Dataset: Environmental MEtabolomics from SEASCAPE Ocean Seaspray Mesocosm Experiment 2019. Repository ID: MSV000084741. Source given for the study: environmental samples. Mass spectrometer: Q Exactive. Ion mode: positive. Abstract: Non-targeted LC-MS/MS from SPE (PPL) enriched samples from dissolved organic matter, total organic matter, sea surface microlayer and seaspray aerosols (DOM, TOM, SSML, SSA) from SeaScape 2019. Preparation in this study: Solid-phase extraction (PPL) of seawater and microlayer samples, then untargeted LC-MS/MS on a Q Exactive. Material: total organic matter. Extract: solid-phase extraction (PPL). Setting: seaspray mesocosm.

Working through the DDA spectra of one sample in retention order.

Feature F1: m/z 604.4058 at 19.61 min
57.070 <7> "C4H9+"
59.049 <8> "C3H7O+"
87.044 <5> "C4H7O2+"
117.055 <100> "C5H9O3+"
121.065 <14> "C8H9O+"
147.081 <10> "C10H11O+"
161.081 <6> "C7H13O4+"
165.092 <8> "C10H13O2+"
233.190 <29> "C16H25O+"
277.217 <22> "C18H29O2+"
Likely formula C31H54O10 ([M+NH4]+, ion C31H58NO10+). Confidence 1.00.
Possible structures for C31H54O10 [M+NH4]+ (probability): COC(=O)COCCOCCOCCOCCOCCOCCOCCOc1ccc(C(C)(C)CC(C)(C)C)cc1 (in silico): 0.17 | CCCCCCCCc1ccc(OCCOCCOCCOCCOCCOCCOCCOCC(=O)OC)cc1: 0.10 | something else: 0.73

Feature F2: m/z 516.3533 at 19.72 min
59.049 <8> "C3H7O+"
87.044 <6> "C4H7O2+"
117.055 <100> "C5H9O3+"
118.058 <5>
121.065 <15> "C8H9O+"
147.081 <6> "C10H11O+"
161.081 <5> "C7H13O4+"
165.091 <10> "C10H13O2+"
233.190 <21> "C16H25O+"
277.217 <16> "C18H29O2+"
Likely formula C27H46O8 ([M+NH4]+, ion C27H50NO8+). Confidence 0.98.
Possible structures for C27H46O8 [M+NH4]+ (probability): COC(=O)COCCOCCOCCOCCOCCOc1ccc(C(C)(C)CC(C)(C)C)cc1 (in silico): 0.23 | something else: 0.77

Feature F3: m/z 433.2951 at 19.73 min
83.049 <17> "C5H7O+"
95.085 <9> "C7H11+"
97.065 <8> "C6H9O+"
107.086 <8> "C8H11+"
119.086 <8> "C9H11+"
121.101 <8> "C9H13+"
125.060 <15> "C7H9O2+"
133.101 <9> "C10H13+"
135.117 <8> "C10H15+"
143.070 <100> "C7H11O3+"
Ion formula C26H41O5+; adduct and structure open. Confidence 1.00.

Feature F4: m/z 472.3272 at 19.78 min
57.070 <6> "C4H9+"
59.049 <6> "C3H7O+"
117.055 <100> "C5H9O3+"
118.058 <5>
121.065 <18> "C8H9O+"
135.080 <4> "C9H11O+"
147.080 <6> "C10H11O+"
165.091 <10> "C10H13O2+"
233.190 <18> "C16H25O+"
277.216 <9> "C18H29O2+"
Likely formula C25H42O7 ([M+NH4]+, ion C25H46NO7+). Confidence 0.97.
Possible structures for C25H42O7 [M+NH4]+ (probability): COC(=O)COCCOCCOCCOCCOc1ccc(C(C)(C)CC(C)(C)C)cc1 (in silico): 0.21 | CCCCCCCCc1ccc(OCCOCCOCCOCCOCC(=O)OC)cc1: 0.04 | something else: 0.75

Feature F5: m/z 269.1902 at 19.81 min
133.101 <7> "C10H13+"
183.117 <5> "C14H15+"
185.133 <4> "C14H17+"
209.133 <14> "C16H17+"
213.127 <5> "C15H17O+"
223.148 <4> "C17H19+"
227.143 <58> "C16H19O+"
251.180 <9> "C19H23+"
254.167 <26> "C18H22O+•"
269.190 <100> "C19H25O+ (precursor)"
Ion formula C19H25O+; adduct and structure open. Confidence 1.00.

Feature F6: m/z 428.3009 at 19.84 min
57.070 <5> "C4H9+"
59.049 <6> "C3H7O+"
87.044 <8> "C4H7O2+"
117.055 <100> "C5H9O3+"
118.058 <7>
121.065 <13> "C8H9O+"
135.081 <4> "C9H11O+"
165.091 <11> "C10H13O2+"
233.191 <10> "C16H25O+"
277.217 <6> "C18H29O2+"
Likely formula C23H38O6 ([M+NH4]+, ion C23H42NO6+). Confidence 0.97.
Possible structures for C23H38O6 [M+NH4]+ (probability): COC(=O)COCCOCCOCCOc1ccc(C(C)(C)CC(C)(C)C)cc1 (in silico): 0.20 | CCCCCCCCc1ccc(OCCOCCOCCOCC(=O)OC)cc1: 0.04 | something else: 0.76

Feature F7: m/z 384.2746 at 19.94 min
57.070 <6> "C4H9+"
59.049 <6> "C3H7O+"
117.055 <100> "C5H9O3+"
121.065 <12> "C8H9O+"
133.065 <9> "C9H9O+"
135.080 <5> "C9H11O+"
149.096 <15> "C10H13O+"
177.091 <8> "C11H13O2+"
233.190 <4>
255.123 <4> "C13H19O5+"
Ion formula C21H38NO5+; adduct and structure open. Confidence 1.00.

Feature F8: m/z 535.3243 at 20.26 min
111.005 <14> "C3H4NaO3+"
155.032 <48> "C5H8NaO4+"
155.068 <20> "C6H12NaO3+"
183.063 <27> "C7H12NaO4+"
199.058 <38> "C7H12NaO5+"
260.087 <17>
271.116 <28> "C11H20NaO6+"
409.184 <28> "C19H30NaO8+"
449.216 <100> "C22H34NaO8+"
450.219 <26>
Likely formula C28H48O8 ([M+Na]+, ion C28H48NaO8+). Class: Benzene and substituted derivatives. Confidence 0.94.

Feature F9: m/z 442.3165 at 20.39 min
59.049 <8> "C3H7O+"
71.085 <11> "C5H11+"
85.101 <10> "C6H13+"
87.044 <9> "C4H7O2+"
117.055 <100> "C5H9O3+"
121.065 <14> "C8H9O+"
135.080 <4> "C9H11O+"
165.091 <9> "C10H13O2+"
247.206 <13> "C17H27O+"
291.232 <6> "C19H31O2+"
Ion formula C24H44NO6+; adduct and structure open. Confidence 1.00.

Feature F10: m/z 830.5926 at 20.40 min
91.054 <28> "C7H7+"
100.112 <100> "C6H14N+"
144.102 <94> "C7H14NO2+"
162.113 <35> "C7H16NO3+"
200.128 <29> "C10H18NO3+"
502.369 <25> "C34H48NO2+"
520.382 <66>
521.386 <45> "C34H51NO3+•"
546.401 <41>
547.403 <27> "C36H53NO3+•"
[M+H]+ of DGTS 42:11, C52H79NO7 (rule-based lipid annotation).

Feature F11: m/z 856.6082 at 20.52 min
91.054 <29> "C7H7+"
100.112 <99> "C6H14N+"
144.102 <94> "C7H14NO2+"
162.112 <34> "C7H16NO3+"
200.128 <25> "C10H18NO3+"
528.367 <30> "C32H50NO5+"
529.371 <48>
546.378 <59> "C32H52NO6+"
547.382 <100> "C39H49NO+•"
548.386 <29>
[M+H]+ of DGTS 44:12, C54H81NO7 (rule-based lipid annotation).

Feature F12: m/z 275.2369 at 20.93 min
95.085 <2> "C7H11+"
109.101 <2> "C8H13+"
147.117 <2> "C11H15+"
161.133 <1> "C12H17+"
165.127 <6> "C11H17O+"
187.148 <2> "C14H19+"
203.180 <3> "C15H23+"
205.159 <3> "C14H21O+"
257.226 <3> "C19H29+"
275.237 <100> "C19H31O+ (precursor)"
Ion formula C19H31O+; adduct and structure open. Confidence 1.00.

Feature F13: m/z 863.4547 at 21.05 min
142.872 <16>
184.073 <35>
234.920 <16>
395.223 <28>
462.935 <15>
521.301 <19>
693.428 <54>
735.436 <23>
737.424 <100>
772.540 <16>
Unknown.

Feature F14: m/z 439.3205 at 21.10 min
57.070 <9> "C4H9+"
109.101 <4>
149.133 <3>
167.143 <3>
195.138 <4>
243.138 <4>
297.185 <13> "C20H25O2+"
353.248 <100> "C24H33O2+"
354.251 <16>
439.321 <3> "C29H43O3+ (precursor)"
Ion formula C29H43O3+; adduct and structure open. Confidence 0.97.

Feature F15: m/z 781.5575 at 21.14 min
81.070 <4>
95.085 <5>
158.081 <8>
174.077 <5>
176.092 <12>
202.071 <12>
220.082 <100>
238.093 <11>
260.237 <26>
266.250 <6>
Unassigned.

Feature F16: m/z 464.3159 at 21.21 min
158.097 <25> "C11H12N+"
278.154 <27> "C19H20NO+"
320.201 <36> "C22H26NO+"
335.224 <40> "C23H29NO+•"
352.191 <100> "C22H26NO3+"
353.194 <48>
362.248 <30> "C25H32NO+"
377.271 <26> "C26H35NO+•"
408.254 <33> "C26H34NO3+"
464.316 <65> "C30H42NO3+ (precursor)"
Ion formula C30H42NO3+; adduct and structure open. Confidence 0.92.

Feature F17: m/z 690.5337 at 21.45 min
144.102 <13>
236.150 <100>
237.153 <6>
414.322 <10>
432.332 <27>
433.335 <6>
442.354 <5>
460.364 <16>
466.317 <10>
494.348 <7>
Unknown.

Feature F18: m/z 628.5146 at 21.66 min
144.102 <15> "C7H14NO2+"
236.150 <100> "C10H22NO5+"
237.153 <9>
400.306 <20> "C22H42NO5+"
418.317 <54> "C22H44NO6+"
419.320 <13>
428.337 <15> "C24H46NO5+"
446.348 <43> "C24H48NO6+"
447.351 <11>
628.516 <7> "C36H70NO7+ (precursor)"
[M+H]+ of DGTS 26:0, C36H69NO7 (rule-based lipid annotation).

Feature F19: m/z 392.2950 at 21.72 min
173.120 <6>
263.143 <3>
280.170 <80> "C19H22NO+"
281.173 <10>
320.201 <3>
335.225 <5>
336.233 <92> "C23H30NO+"
337.236 <14>
362.248 <2>
392.295 <100> "C27H38NO+ (precursor)"
Likely formula C27H37NO ([M+H]+, ion C27H38NO+). Confidence 0.80.

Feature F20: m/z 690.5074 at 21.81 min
81.070 <73> "C6H9+"
83.085 <71> "C6H11+"
95.085 <100> "C7H11+"
97.101 <59> "C7H13+"
109.101 <63> "C8H13+"
121.101 <51> "C9H13+"
135.117 <50> "C10H15+"
280.264 <48> "C18H34NO+"
313.275 <39>
549.503 <49>
[M+H]+ of PE 32:1, C37H72NO8P. Confidence 0.95.

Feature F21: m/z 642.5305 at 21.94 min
144.102 <14> "C7H14NO2+"
236.150 <100> "C10H22NO5+"
400.306 <18> "C22H42NO5+"
418.317 <62> "C22H44NO6+"
419.320 <6>
432.331 <13>
442.353 <10> "C25H48NO5+"
446.348 <17> "C24H48NO6+"
460.364 <28> "C25H50NO6+"
642.531 <9> "C37H72NO7+ (precursor)"
DGTS or DGTA betaine lipid; DGTS 27:0; C37H71NO7; [M+H]+.

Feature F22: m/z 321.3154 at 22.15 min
69.070 <39> "C5H9+"
81.070 <35> "C6H9+"
83.085 <60> "C6H11+"
95.085 <50> "C7H11+"
97.101 <60> "C7H13+"
109.101 <39> "C8H13+"
111.117 <32> "C8H15+"
135.117 <28> "C10H15+"
303.305 <34> "C22H39+"
321.315 <100> "C22H41O+ (precursor)"
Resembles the [M+H-H2O]+ spectrum of FA 18:1 (m/z 265.2526); the precursor differs by +C4H8. Ion formula C22H41O+. Most simply C4H8 more (longer chain), position undetermined.

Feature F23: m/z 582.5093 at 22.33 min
81.070 <6> "C6H9+"
90.055 <100> "C3H8NO2+"
95.085 <9> "C7H11+"
97.101 <7> "C7H13+"
109.101 <5> "C8H13+"
121.101 <10> "C9H13+"
135.117 <9> "C10H15+"
233.227 <6> "C17H29+"
280.263 <10> "C18H34NO+"
340.284 <11> "C20H38NO3+"
Ion formula C35H68NO5+; adduct and structure open. Confidence 1.00.

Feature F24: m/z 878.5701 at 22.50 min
86.096 <14> "C5H12N+"
98.984 <3>
125.000 <11> "C2H6O4P+"
184.074 <100> "C5H15NO4P+"
Fragments are those of a phosphatidylcholine. Mass fits PC 44:12, C52H80NO8P, as [M+H]+.

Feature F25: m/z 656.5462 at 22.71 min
109.101 <4> "C8H13+"
144.102 <13> "C7H14NO2+"
162.113 <4> "C7H16NO3+"
236.150 <100> "C10H22NO5+"
400.306 <7> "C22H42NO5+"
418.317 <27> "C22H44NO6+"
428.338 <26> "C24H46NO5+"
446.297 <4>
446.348 <66> "C24H48NO6+"
474.379 <8> "C26H52NO6+"
DGTS 28:0, C38H73NO7, [M+H]+; DGTS or DGTA betaine lipid by its class-specific fragments.

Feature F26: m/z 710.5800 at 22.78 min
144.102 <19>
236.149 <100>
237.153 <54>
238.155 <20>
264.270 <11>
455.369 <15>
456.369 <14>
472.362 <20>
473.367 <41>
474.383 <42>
Not annotated.

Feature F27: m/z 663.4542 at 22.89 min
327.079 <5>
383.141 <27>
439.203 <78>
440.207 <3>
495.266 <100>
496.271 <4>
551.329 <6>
Unassigned.

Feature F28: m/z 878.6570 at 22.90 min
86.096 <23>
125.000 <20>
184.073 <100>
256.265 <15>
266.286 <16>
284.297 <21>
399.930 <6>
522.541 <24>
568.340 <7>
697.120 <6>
Unassigned.

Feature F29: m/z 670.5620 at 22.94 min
144.102 <13> "C7H14NO2+"
162.112 <3>
200.128 <3>
236.149 <100> "C10H22NO5+"
384.351 <2>
428.337 <17> "C24H46NO5+"
432.331 <5> "C23H46NO6+"
442.353 <13> "C25H48NO5+"
446.348 <67> "C24H48NO6+"
460.362 <36> "C25H50NO6+"
Level 3: DGTS 29:0 | C39H75NO7 | [M+H]+. Sum composition; the individual chains are not resolved.

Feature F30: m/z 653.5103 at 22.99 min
106.050 <3>
116.034 <9> "C4H6NO3+"
145.061 <100> "C5H9N2O3+"
187.072 <2>
233.226 <3>
280.264 <6> "C18H34NO+"
310.238 <11> "C18H32NO3+"
377.282 <3>
395.291 <15> "C22H39N2O4+"
413.302 <7>
Likely formula C37H68N2O7 ([M+H]+, ion C37H69N2O7+). Confidence 1.00.
Possible structures for C37H68N2O7 [M+H]+ (probability): CC(C)CCCCCCCC=CCCC(=O)OC(CCCCCCCCCCCC(C)C)CC(=O)NCC(=O)NC(CO)C(=O)O: 0.46 | CCCCCC=CCCCCCCCC(=O)OC(CCCCCCCC)CCCCCCCC(=O)NCC(=O)NC(CO)C(=O)O: 0.09 | something else: 0.45
